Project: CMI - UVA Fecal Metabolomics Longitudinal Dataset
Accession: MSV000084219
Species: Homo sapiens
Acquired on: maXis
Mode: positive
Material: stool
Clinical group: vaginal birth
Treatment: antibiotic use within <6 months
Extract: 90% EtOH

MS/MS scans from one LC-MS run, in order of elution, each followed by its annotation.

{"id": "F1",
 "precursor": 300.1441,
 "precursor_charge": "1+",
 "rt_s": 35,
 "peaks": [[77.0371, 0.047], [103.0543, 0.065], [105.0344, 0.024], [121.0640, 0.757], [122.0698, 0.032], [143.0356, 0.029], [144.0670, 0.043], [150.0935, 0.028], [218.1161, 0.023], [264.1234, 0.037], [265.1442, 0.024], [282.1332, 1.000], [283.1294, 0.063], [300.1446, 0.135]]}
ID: Ion C14H22NO6+, likely [M+H]+ of C14H21NO6; structure open.
Peaks:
103.0543 C8H7+
121.0640 C8H9O+
282.1332 C14H20NO5+ (H2O lost)
300.1446 C14H22NO6+ precursor
Ranked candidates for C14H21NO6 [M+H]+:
Oc1ccc(CCNCC2(O)OCC(O)C(O)C2O)cc1 (in silico) (0.06)
OCC1OC(O)(CNCCc2ccc(O)cc2)C(O)C1O (in silico) (0.05)
other (0.89)

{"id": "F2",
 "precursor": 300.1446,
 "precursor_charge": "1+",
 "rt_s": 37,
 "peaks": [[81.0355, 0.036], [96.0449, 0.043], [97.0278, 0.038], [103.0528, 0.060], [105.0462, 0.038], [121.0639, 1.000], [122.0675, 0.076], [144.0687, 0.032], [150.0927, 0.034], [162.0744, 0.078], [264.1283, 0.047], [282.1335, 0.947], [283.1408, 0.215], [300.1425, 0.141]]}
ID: Ion C14H22NO6+, likely [M+H]+ of C14H21NO6; structure open.
Peaks:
96.0449 C5H6NO+
121.0639 C8H9O+
282.1335 C14H20NO5+ (H2O lost)
283.1408 C14H21NO5+•
300.1425 C14H22NO6+ precursor
Ranked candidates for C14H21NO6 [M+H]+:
Oc1ccc(CCNCC2(O)OCC(O)C(O)C2O)cc1 (in silico) (0.06)
OCC1OC(O)(CNCCc2ccc(O)cc2)C(O)C1O (in silico) (0.05)
other (0.89)

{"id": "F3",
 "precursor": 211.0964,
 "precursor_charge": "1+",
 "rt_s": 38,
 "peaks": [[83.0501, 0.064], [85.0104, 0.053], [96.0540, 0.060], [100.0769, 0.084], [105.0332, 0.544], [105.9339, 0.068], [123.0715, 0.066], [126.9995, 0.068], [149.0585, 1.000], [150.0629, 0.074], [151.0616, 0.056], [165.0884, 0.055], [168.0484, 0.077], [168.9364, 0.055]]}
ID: Ion C11H15O4+, likely [M+H]+ of C11H14O4; structure open. Class: Benzene and substituted derivatives.
Peaks:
105.0332 C7H5O+
149.0585 C9H9O2+ (C2H6O2 lost)
Ranked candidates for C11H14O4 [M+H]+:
2-(2-Hydroxyethoxy)ethyl benzoate, O=C(OCCOCCO)c1ccccc1 (0.43)
2-(methoxymethoxy)ethyl benzoate, COCOCCOC(=O)c1ccccc1 (0.15)
other (0.42)

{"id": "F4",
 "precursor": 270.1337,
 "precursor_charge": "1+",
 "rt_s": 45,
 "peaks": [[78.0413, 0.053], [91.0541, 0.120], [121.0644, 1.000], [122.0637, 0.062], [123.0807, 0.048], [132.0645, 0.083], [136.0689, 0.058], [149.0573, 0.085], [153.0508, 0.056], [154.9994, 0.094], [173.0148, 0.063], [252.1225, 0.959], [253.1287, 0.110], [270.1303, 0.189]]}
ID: Ion C13H20NO5+, likely [M+H]+ of C13H19NO5; structure open.
Peaks:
91.0541 C7H7+
121.0644 C8H9O+
123.0807 C8H11O+
132.0645 C5H10NO3+
252.1225 C13H18NO4+ (H2O lost)
270.1303 C13H20NO5+ precursor

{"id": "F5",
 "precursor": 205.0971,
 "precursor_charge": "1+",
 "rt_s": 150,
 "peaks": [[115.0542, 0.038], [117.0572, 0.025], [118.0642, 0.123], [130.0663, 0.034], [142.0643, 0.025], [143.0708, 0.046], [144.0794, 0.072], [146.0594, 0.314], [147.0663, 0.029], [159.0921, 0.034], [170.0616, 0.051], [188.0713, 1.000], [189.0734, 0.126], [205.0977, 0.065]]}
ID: [M+H]+, C11H12N2O2, OC(=O)C(N)Cc1c[nH]c2ccccc12, Tryptophan [level 2] The spectrum does not separate it from O=C(O)CNCc1c[nH]c2ccccc12. Class: Organoheterocyclic compounds > Indoles and derivatives.
Peaks:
115.0542 C9H7+ (C2H6N2O2 lost)
118.0642 C8H8N+ (C3H5NO2 lost)
142.0643 C10H8N+ (CH5NO2 lost)
146.0594 C9H8NO+ (C2H5NO lost)
159.0921 C10H11N2+ (CH2O2 lost)
205.0977 C11H13N2O2+ precursor

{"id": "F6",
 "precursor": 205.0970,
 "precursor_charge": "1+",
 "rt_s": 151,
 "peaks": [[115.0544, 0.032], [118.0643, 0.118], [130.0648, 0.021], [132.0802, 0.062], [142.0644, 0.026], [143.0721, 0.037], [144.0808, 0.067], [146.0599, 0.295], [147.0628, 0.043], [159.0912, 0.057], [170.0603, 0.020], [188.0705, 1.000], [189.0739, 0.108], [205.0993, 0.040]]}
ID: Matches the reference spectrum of Tryptophan. Formula C11H12N2O2, ion [M+H]+, structure NC(Cc1c[nH]c2ccccc12)C(=O)O. The spectrum does not separate it from O=C(O)CNCc1c[nH]c2ccccc12. Compound class: Organoheterocyclic compounds / Indoles and derivatives.
Peaks:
115.0544 C9H7+ (C2H6N2O2 lost)
118.0643 C8H8N+ (C3H5NO2 lost)
130.0648 C9H8N+ (C2H5NO2 lost)
132.0802 C9H10N+ (C2H3NO2 lost)
142.0644 C10H8N+ (CH5NO2 lost)
144.0808 C10H10N+ (CH3NO2 lost)
146.0599 C9H8NO+ (C2H5NO lost)
159.0912 C10H11N2+ (CH2O2 lost)
170.0603 C11H8NO+ (H2O + NH3 lost)
188.0705 C11H10NO2+ (NH3 lost)

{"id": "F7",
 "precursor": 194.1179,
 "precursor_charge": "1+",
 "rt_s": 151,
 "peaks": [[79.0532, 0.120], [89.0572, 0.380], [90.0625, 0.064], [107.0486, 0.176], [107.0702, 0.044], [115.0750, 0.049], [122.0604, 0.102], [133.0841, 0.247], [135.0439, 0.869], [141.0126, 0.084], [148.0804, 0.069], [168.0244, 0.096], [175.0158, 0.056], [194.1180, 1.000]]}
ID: The ion is C11H16NO2+.
Peaks:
79.0532 C6H7+
107.0486 C7H7O+ (C4H9NO lost)
115.0750 C6H11O2+ (C5H5N lost)
122.0604 C7H8NO+ (C4H8O lost)
135.0439 C8H7O2+ (C3H9N lost)
194.1180 C11H16NO2+ precursor
Ranked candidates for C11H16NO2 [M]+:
(4-carboxyphenyl)methyl-trimethylazanium, C[N+](C)(C)Cc1ccc(C(=O)O)cc1 (0.15)
C[N+](C)(C)CC(=O)c1ccc(O)cc1 (in silico) (0.07)
other (0.78)

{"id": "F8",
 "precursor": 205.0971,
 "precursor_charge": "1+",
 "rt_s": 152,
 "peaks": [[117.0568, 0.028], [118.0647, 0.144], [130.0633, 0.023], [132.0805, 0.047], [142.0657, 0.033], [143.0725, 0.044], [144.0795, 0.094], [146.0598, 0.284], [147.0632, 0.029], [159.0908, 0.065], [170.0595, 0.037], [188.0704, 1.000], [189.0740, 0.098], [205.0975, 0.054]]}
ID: Tryptophan, C11H12N2O2, [M+H]+, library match (level 2). SMILES c1cccc2c(CC(N)C(=O)O)c[nH]c12 Alternative with the same formula: O=C(O)CNCc1c[nH]c2ccccc12.
Peaks:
118.0647 C8H8N+ (C3H5NO2 lost)
132.0805 C9H10N+ (C2H3NO2 lost)
142.0657 C10H8N+ (CH5NO2 lost)
146.0598 C9H8NO+ (C2H5NO lost)
159.0908 C10H11N2+ (CH2O2 lost)
170.0595 C11H8NO+ (H2O + NH3 lost)
188.0704 C11H10NO2+ (NH3 lost)
205.0975 C11H13N2O2+ precursor

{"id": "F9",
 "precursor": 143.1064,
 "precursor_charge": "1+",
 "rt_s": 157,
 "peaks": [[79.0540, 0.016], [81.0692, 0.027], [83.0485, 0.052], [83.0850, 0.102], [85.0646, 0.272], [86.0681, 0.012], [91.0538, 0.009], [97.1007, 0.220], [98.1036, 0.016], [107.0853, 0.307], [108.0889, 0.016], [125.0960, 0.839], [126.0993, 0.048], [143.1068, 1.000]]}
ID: The ion is C8H15O2+.
Peaks:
83.0485 C5H7O+ (C3H8O lost)
83.0850 C6H11+ (C2H4O2 lost)
85.0646 C5H9O+ (C3H6O lost)
97.1007 C7H13+ (CH2O2 lost)
107.0853 C8H11+ (2 H2O lost)
125.0960 C8H13O+ (H2O lost)
143.1068 C8H15O2+ precursor

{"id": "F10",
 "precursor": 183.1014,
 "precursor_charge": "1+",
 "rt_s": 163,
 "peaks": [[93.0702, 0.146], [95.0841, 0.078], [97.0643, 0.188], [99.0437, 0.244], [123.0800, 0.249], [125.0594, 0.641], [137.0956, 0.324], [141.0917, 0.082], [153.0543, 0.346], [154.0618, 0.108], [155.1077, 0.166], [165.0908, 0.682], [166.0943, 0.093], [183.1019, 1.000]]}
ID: Ion C10H15O3+, likely [M+H]+ of C10H14O3; structure open.
Peaks:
93.0702 C7H9+ (C3H6O3 lost)
97.0643 C6H9O+ (C4H6O2 lost)
99.0437 C5H7O2+ (C5H8O lost)
123.0800 C8H11O+ (C2H4O2 lost)
125.0594 C7H9O2+ (C3H6O lost)
137.0956 C9H13O+ (CH2O2 lost)
141.0917 C8H13O2+ (C2H2O lost)
153.0543 C8H9O3+ (C2H6 lost)
154.0618 C8H10O3+•
165.0908 C10H13O2+ (H2O lost)
183.1019 C10H15O3+ precursor

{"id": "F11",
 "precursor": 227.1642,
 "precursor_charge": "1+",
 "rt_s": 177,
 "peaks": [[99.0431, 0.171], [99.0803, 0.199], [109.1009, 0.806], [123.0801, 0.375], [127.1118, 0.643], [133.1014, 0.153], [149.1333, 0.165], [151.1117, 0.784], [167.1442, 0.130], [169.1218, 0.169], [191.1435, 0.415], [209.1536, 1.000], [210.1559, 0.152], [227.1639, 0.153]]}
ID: The ion is C13H23O3+.
Peaks:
99.0431 C5H7O2+
99.0803 C6H11O+
109.1009 C8H13+
123.0801 C8H11O+
127.1118 C8H15O+
133.1014 C10H13+ (C3H10O3 lost)
151.1117 C10H15O+ (C3H8O2 lost)
169.1218 C10H17O2+ (C3H6O lost)
191.1435 C13H19O+ (2 H2O lost)
209.1536 C13H21O2+ (H2O lost)
227.1639 C13H23O3+ precursor

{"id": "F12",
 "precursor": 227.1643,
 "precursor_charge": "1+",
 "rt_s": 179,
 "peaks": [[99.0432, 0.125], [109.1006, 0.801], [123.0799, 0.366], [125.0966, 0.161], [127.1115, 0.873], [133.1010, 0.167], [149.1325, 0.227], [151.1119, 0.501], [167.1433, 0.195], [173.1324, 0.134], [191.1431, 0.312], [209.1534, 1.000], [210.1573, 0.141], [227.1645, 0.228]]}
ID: The ion is C13H23O3+.
Peaks:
99.0432 C5H7O2+
109.1006 C8H13+
123.0799 C8H11O+
125.0966 C8H13O+
127.1115 C8H15O+
133.1010 C10H13+ (C3H10O3 lost)
149.1325 C11H17+ (C2H6O3 lost)
151.1119 C10H15O+ (C3H8O2 lost)
167.1433 C11H19O+ (C2H4O2 lost)
173.1324 C13H17+ (3 H2O lost)
191.1431 C13H19O+ (2 H2O lost)
209.1534 C13H21O2+ (H2O lost)
227.1645 C13H23O3+ precursor

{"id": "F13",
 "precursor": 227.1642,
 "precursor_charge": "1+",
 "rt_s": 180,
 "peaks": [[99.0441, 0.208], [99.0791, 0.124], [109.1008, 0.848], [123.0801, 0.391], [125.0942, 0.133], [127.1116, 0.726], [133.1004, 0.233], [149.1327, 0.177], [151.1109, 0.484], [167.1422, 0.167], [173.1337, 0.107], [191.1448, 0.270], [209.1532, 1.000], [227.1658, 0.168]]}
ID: The ion is C13H23O3+.
Peaks:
99.0441 C5H7O2+
109.1008 C8H13+
123.0801 C8H11O+
127.1116 C8H15O+
133.1004 C10H13+ (C3H10O3 lost)
149.1327 C11H17+ (C2H6O3 lost)
151.1109 C10H15O+ (C3H8O2 lost)
167.1422 C11H19O+ (C2H4O2 lost)
209.1532 C13H21O2+ (H2O lost)
227.1658 C13H23O3+ precursor

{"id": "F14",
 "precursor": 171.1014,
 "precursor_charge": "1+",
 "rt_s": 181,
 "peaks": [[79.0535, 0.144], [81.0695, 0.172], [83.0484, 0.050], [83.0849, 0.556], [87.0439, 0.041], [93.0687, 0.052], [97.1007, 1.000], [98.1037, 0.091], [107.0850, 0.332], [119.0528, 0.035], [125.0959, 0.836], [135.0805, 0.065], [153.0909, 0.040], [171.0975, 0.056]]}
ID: The ion is C9H15O3+.
Peaks:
79.0535 C6H7+ (C3H8O3 lost)
81.0695 C6H9+ (C3H6O3 lost)
83.0484 C5H7O+ (C4H8O2 lost)
83.0849 C6H11+ (C3H4O3 lost)
87.0439 C4H7O2+ (C5H8O lost)
93.0687 C7H9+ (C2H6O3 lost)
97.1007 C7H13+ (C2H2O3 lost)
107.0850 C8H11+ (CH2O2 + H2O lost)
125.0959 C8H13O+ (CH2O2 lost)
135.0805 C9H11O+ (2 H2O lost)
153.0909 C9H13O2+ (H2O lost)

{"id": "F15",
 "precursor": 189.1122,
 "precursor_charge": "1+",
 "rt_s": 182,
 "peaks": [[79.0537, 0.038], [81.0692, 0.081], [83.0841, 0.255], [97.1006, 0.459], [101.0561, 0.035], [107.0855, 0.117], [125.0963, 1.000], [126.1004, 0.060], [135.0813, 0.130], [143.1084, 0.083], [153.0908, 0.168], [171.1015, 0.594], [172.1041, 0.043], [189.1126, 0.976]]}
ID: Putatively Azelaic acid (C9H16O4, [M+H]+): O=C(O)CCCCCCCC(=O)O.
Peaks:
97.1006 C7H13+ (C2H4O4 lost)
107.0855 C8H11+ (CH6O4 lost)
125.0963 C8H13O+ (CH2O2 + H2O lost)
153.0908 C9H13O2+ (2 H2O lost)
171.1015 C9H15O3+ (H2O lost)
189.1126 C9H17O4+ precursor

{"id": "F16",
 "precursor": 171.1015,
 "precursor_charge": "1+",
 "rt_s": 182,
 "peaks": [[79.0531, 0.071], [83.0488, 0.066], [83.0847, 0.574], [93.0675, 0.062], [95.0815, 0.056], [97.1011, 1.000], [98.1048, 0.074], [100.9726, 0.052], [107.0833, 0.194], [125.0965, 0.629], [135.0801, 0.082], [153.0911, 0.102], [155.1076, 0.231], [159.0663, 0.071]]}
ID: The ion is C9H15O3+.
Peaks:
79.0531 C6H7+ (C3H8O3 lost)
83.0488 C5H7O+ (C4H8O2 lost)
83.0847 C6H11+ (C3H4O3 lost)
97.1011 C7H13+ (C2H2O3 lost)
125.0965 C8H13O+ (CH2O2 lost)
135.0801 C9H11O+ (2 H2O lost)
153.0911 C9H13O2+ (H2O lost)
Ranked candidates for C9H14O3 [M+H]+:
3-butyl-3-methyloxolane-2,5-dione, CCCCC1(C)CC(=O)OC1=O (0.06)
4-butyloxane-2,6-dione, CCCCC1CC(=O)OC(=O)C1 (0.04)
other (0.90)

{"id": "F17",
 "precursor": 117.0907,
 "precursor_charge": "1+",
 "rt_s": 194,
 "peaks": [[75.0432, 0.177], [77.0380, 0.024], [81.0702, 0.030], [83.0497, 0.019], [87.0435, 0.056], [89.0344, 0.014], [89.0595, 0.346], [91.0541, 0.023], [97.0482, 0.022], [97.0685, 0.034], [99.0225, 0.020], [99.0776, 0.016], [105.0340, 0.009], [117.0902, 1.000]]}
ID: Ion C6H13O2+, likely [M+H]+ of C6H12O2; structure open.
Peaks:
75.0432 C3H7O2+ (C3H6 lost)
81.0702 C6H9+ (2 H2O lost)
83.0497 C5H7O+ (CH6O lost)
87.0435 C4H7O2+ (C2H6 lost)
89.0595 C4H9O2+ (C2H4 lost)
117.0902 C6H13O2+ precursor
Ranked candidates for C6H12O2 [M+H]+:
hexanoate, CCCCCC(=O)O (0.37)
4-Methylvaleric acid, CC(C)CCC(=O)O (0.07)
2-Methylvaleric Acid, CCCC(C)C(=O)O (0.04)
2,2-dimethylbutyric acid, CCC(C)(C)C(=O)O (0.03)
2-ethylbutyric acid, CCC(CC)C(=O)O (0.03)
other (0.46)

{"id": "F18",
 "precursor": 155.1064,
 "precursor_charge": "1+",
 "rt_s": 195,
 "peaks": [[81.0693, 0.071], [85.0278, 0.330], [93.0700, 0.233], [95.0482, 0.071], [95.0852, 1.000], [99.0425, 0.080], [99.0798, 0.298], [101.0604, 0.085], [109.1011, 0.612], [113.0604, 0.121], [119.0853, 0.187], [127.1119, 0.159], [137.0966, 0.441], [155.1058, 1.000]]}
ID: Ion C9H15O2+, likely [M+H]+ of C9H14O2; structure open.
Peaks:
81.0693 C6H9+ (C3H6O2 lost)
85.0278 C4H5O2+ (C5H10 lost)
93.0700 C7H9+ (C2H6O2 lost)
95.0482 C6H7O+ (C3H8O lost)
95.0852 C7H11+ (C2H4O2 lost)
99.0798 C6H11O+ (C3H4O lost)
101.0604 C5H9O2+ (C4H6 lost)
109.1011 C8H13+ (CH2O2 lost)
113.0604 C6H9O2+ (C3H6 lost)
119.0853 C9H11+ (2 H2O lost)
127.1119 C8H15O+ (CO lost)
137.0966 C9H13O+ (H2O lost)
155.1058 C9H15O2+ precursor
Ranked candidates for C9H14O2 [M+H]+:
5-pent-1-enyloxolan-2-one, CCCC=CC1CCC(=O)O1 (0.14)
5-(3-methylbut-1-enyl)oxolan-2-one, CC(C)C=CC1CCC(=O)O1 (0.04)
other (0.82)

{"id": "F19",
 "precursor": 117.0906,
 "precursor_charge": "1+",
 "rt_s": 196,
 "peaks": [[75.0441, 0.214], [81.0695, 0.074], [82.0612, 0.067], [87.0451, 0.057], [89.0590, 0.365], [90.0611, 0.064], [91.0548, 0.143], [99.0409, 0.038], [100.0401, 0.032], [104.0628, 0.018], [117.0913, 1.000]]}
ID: Ion C6H13O2+, likely [M+H]+ of C6H12O2; structure open.
Peaks:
75.0441 C3H7O2+ (C3H6 lost)
81.0695 C6H9+ (2 H2O lost)
89.0590 C4H9O2+ (C2H4 lost)
117.0913 C6H13O2+ precursor
Ranked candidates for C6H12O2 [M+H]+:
hexanoate, CCCCCC(=O)O (0.22)
4-Methylvaleric acid, CC(C)CCC(=O)O (0.11)
2-Methylvaleric Acid, CCCC(C)C(=O)O (0.08)
2-ethylbutyric acid, CCC(CC)C(=O)O (0.06)
Methyl pentanoate, CCCCC(=O)OC (0.04)
other (0.49)

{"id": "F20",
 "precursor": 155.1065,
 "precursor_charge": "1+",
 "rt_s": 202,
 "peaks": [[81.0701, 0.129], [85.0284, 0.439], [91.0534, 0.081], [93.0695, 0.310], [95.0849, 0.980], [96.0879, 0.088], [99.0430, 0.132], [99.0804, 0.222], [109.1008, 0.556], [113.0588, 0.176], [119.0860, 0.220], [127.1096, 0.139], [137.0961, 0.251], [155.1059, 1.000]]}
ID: Ion C9H15O2+, likely [M+H]+ of C9H14O2; structure open.
Peaks:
81.0701 C6H9+ (C3H6O2 lost)
85.0284 C4H5O2+ (C5H10 lost)
91.0534 C7H7+ (C2H8O2 lost)
93.0695 C7H9+ (C2H6O2 lost)
95.0849 C7H11+ (C2H4O2 lost)
99.0430 C5H7O2+ (C4H8 lost)
99.0804 C6H11O+ (C3H4O lost)
109.1008 C8H13+ (CH2O2 lost)
113.0588 C6H9O2+ (C3H6 lost)
119.0860 C9H11+ (2 H2O lost)
137.0961 C9H13O+ (H2O lost)
155.1059 C9H15O2+ precursor
Ranked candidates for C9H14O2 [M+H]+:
5-pent-1-enyloxolan-2-one, CCCC=CC1CCC(=O)O1 (0.07)
5-(3-methylbut-1-enyl)oxolan-2-one, CC(C)C=CC1CCC(=O)O1 (0.04)
other (0.89)

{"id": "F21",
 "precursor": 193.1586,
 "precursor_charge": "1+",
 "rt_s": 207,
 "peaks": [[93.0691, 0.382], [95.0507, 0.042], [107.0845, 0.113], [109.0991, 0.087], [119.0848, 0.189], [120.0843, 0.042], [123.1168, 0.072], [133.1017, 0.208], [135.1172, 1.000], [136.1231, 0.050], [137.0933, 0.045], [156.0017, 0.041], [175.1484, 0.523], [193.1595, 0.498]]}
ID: The ion is C13H21O+.
Peaks:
93.0691 C7H9+
107.0845 C8H11+ (C5H10O lost)
119.0848 C9H11+ (C4H10O lost)
123.1168 C9H15+ (C4H6O lost)
133.1017 C10H13+ (C3H8O lost)
135.1172 C10H15+ (C3H6O lost)
175.1484 C13H19+ (H2O lost)
193.1595 C13H21O+ precursor
Ranked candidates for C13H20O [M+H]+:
Ionone, CC(=O)C=CC1C(C)=CCCC1(C)C (0.44)
1-(3-methyl-6-prop-1-en-2-ylcyclohex-2-en-1-yl)propan-2-one, C=C(C)C1CCC(C)=CC1CC(C)=O (0.05)
other (0.51)

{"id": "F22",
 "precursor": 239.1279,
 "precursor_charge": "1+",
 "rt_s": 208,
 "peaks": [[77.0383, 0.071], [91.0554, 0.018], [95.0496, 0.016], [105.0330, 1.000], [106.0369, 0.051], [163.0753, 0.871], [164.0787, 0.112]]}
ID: Ion C13H19O4+, likely [M+H]+ of C13H18O4; structure open.
Peaks:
77.0383 C6H5+
105.0330 C7H5O+
163.0753 C10H11O2+ (C3H8O2 lost)
Ranked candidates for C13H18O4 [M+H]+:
1-(2-hydroxypropoxy)propan-2-yl benzoate, CC(O)COCC(C)OC(=O)c1ccccc1 (0.30)
3-(3-hydroxypropoxy)propyl benzoate, O=C(OCCCOCCCO)c1ccccc1 (0.12)
2-(2-hydroxypropoxy)propyl benzoate, CC(O)COC(C)COC(=O)c1ccccc1 (0.06)
1-(1-hydroxypropan-2-yloxy)propan-2-yl benzoate, CC(CO)OCC(C)OC(=O)c1ccccc1 (0.06)
2-(1-hydroxypropan-2-yloxy)propyl benzoate, CC(CO)OC(C)COC(=O)c1ccccc1 (0.03)
other (0.43)

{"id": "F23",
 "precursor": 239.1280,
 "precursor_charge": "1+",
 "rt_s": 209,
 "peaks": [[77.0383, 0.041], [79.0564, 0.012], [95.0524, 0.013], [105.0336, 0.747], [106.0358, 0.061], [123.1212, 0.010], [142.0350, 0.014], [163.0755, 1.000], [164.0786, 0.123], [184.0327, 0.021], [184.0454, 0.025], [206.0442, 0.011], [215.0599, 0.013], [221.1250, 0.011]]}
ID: Ion C13H19O4+, likely [M+H]+ of C13H18O4; structure open. Class: Benzene and substituted derivatives.
Peaks:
77.0383 C6H5+
105.0336 C7H5O+
163.0755 C10H11O2+ (C3H8O2 lost)
Ranked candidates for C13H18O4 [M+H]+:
1-(2-hydroxypropoxy)propan-2-yl benzoate, CC(O)COCC(C)OC(=O)c1ccccc1 (0.30)
3-(3-hydroxypropoxy)propyl benzoate, O=C(OCCCOCCCO)c1ccccc1 (0.12)
2-(2-hydroxypropoxy)propyl benzoate, CC(O)COC(C)COC(=O)c1ccccc1 (0.06)
1-(1-hydroxypropan-2-yloxy)propan-2-yl benzoate, CC(CO)OCC(C)OC(=O)c1ccccc1 (0.06)
2-(1-hydroxypropan-2-yloxy)propyl benzoate, CC(CO)OC(C)COC(=O)c1ccccc1 (0.03)
other (0.43)

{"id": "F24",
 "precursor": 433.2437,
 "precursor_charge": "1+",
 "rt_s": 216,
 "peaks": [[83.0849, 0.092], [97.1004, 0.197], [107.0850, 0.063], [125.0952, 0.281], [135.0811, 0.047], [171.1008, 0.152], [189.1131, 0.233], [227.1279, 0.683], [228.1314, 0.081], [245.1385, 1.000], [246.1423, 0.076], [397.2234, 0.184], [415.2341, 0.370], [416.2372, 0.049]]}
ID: Tentative composition C21H37O9+.
Peaks:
83.0849 C6H11+
97.1004 C7H13+
107.0850 C8H11+
125.0952 C8H13O+
135.0811 C9H11O+
171.1008 C9H15O3+
227.1279 C12H19O4+
245.1385 C12H21O5+

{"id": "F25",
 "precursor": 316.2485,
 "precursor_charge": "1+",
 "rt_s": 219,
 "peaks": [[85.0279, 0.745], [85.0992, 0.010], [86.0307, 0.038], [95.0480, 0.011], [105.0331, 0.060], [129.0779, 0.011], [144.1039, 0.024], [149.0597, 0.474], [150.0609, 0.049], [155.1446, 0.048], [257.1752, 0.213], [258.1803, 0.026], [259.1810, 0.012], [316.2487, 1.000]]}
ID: The ion is C17H34NO4+. Class: Fatty Acyls.
Peaks:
85.0279 C4H5O2+
105.0331 C7H5O+
149.0597 C9H9O2+
316.2487 C17H34NO4+ precursor

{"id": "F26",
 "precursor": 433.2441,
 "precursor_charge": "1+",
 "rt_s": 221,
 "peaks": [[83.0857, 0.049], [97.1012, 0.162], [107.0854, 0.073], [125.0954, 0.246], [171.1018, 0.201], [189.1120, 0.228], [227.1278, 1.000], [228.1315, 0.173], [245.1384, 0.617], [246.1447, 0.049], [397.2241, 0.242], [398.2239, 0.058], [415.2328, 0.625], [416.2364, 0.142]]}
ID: Tentative composition C21H37O9+.
Peaks:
83.0857 C6H11+
97.1012 C7H13+
107.0854 C8H11+
125.0954 C8H13O+
171.1018 C9H15O3+
189.1120 C9H17O4+
227.1278 C12H19O4+
245.1384 C12H21O5+
415.2328 C21H35O8+ (H2O lost)

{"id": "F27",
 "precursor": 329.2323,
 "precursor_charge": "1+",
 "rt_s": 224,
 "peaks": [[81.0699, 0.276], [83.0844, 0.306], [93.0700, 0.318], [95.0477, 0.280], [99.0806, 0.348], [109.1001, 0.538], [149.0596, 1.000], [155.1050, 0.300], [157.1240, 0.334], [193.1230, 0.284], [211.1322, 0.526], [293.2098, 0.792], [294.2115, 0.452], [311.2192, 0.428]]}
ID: The ion is C18H33O5+.
Peaks:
81.0699 C6H9+
83.0844 C6H11+
93.0700 C7H9+
99.0806 C6H11O+
109.1001 C8H13+
149.0596 C9H9O2+
211.1322 C12H19O3+
293.2098 C18H29O3+ (2 H2O lost)

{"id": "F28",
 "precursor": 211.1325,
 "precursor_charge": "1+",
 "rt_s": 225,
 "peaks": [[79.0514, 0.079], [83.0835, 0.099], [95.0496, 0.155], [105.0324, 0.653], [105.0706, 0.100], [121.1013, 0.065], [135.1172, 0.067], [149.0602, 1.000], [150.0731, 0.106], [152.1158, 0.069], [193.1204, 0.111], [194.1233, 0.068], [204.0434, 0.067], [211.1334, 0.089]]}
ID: The ion is C12H19O3+.
Peaks:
95.0496 C6H7O+
105.0324 C7H5O+
105.0706 C8H9+
121.1013 C9H13+ (C3H6O3 lost)
135.1172 C10H15+ (C2H4O3 lost)
149.0602 C9H9O2+ (C3H10O lost)
211.1334 C12H19O3+ precursor

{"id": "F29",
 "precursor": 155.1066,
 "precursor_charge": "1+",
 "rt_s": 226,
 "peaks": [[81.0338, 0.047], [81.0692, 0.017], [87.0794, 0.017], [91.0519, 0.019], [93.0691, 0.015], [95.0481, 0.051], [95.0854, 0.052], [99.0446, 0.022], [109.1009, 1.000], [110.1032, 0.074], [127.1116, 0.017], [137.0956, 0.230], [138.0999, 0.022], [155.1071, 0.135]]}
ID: Ion C9H15O2+, likely [M+H]+ of C9H14O2; structure open.
Peaks:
81.0338 C5H5O+ (C4H10O lost)
95.0481 C6H7O+ (C3H8O lost)
95.0854 C7H11+ (C2H4O2 lost)
109.1009 C8H13+ (CH2O2 lost)
137.0956 C9H13O+ (H2O lost)
155.1071 C9H15O2+ precursor
Ranked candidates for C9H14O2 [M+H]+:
2-nonen-4-olide, CCCCCC1C=CC(=O)O1 (0.26)
2-butan-2-yl-2,3-dihydropyran-6-one, CCC(C)C1CC=CC(=O)O1 (0.05)
2-butyl-3-methyl-2H-furan-5-one, CCCCC1OC(=O)C=C1C (0.03)
other (0.66)

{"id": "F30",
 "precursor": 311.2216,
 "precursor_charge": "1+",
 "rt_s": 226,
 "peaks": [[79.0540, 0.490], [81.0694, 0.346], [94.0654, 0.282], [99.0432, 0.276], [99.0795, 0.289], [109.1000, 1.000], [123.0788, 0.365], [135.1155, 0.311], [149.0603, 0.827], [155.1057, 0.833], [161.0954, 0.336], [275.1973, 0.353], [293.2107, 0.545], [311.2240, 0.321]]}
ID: The ion is C18H31O4+.
Peaks:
79.0540 C6H7+
81.0694 C6H9+
99.0432 C5H7O2+
99.0795 C6H11O+
109.1000 C8H13+
149.0603 C9H9O2+
155.1057 C9H15O2+
161.0954 C11H13O+
293.2107 C18H29O3+ (H2O lost)
311.2240 C18H31O4+ precursor

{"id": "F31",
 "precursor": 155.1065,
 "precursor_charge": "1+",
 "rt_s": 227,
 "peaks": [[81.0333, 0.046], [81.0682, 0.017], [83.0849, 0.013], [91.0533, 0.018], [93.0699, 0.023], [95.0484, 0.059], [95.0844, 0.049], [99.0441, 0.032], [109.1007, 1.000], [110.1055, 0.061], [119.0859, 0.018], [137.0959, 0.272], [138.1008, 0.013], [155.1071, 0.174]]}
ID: The ion is C9H15O2+.
Peaks:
81.0333 C5H5O+ (C4H10O lost)
95.0484 C6H7O+ (C3H8O lost)
95.0844 C7H11+ (C2H4O2 lost)
109.1007 C8H13+ (CH2O2 lost)
137.0959 C9H13O+ (H2O lost)
155.1071 C9H15O2+ precursor

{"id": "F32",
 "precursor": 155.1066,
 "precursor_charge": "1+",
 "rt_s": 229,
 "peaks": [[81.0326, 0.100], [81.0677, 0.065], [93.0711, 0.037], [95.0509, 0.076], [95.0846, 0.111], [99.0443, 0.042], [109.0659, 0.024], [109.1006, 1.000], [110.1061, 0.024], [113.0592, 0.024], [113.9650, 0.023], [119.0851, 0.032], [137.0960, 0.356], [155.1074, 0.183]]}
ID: Ion C9H15O2+, likely [M+H]+ of C9H14O2; structure open.
Peaks:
81.0326 C5H5O+ (C4H10O lost)
95.0846 C7H11+ (C2H4O2 lost)
99.0443 C5H7O2+ (C4H8 lost)
109.1006 C8H13+ (CH2O2 lost)
137.0960 C9H13O+ (H2O lost)
155.1074 C9H15O2+ precursor
Ranked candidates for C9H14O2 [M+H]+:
2-nonen-4-olide, CCCCCC1C=CC(=O)O1 (0.43)
2-butan-2-yl-2,3-dihydropyran-6-one, CCC(C)C1CC=CC(=O)O1 (0.05)
2-butyl-3-methyl-2H-furan-5-one, CCCCC1OC(=O)C=C1C (0.03)
other (0.49)

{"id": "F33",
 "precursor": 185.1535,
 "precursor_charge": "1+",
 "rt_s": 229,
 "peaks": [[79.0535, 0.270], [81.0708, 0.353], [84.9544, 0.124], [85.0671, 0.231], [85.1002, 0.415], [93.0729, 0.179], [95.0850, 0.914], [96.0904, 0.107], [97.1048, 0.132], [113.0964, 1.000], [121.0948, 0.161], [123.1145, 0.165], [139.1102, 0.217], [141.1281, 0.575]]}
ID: Ion C11H21O2+, likely [M+H]+ of C11H20O2; structure open.
Peaks:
79.0535 C6H7+
85.1002 C6H13+
95.0850 C7H11+ (C4H10O2 lost)
113.0964 C7H13O+ (C4H8O lost)
Ranked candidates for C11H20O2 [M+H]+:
Ethyl 3-cyclohexylpropanoate, CCOC(=O)CCC1CCCCC1 (0.25)
2,3,6-trimethyl-1,4-dioxaspiro[4.5]decane, CC1OC2(CCCCC2C)OC1C (0.08)
2,3,8-trimethyl-1,4-dioxaspiro[4.5]decane, CC1CCC2(CC1)OC(C)C(C)O2 (0.08)
other (0.59)
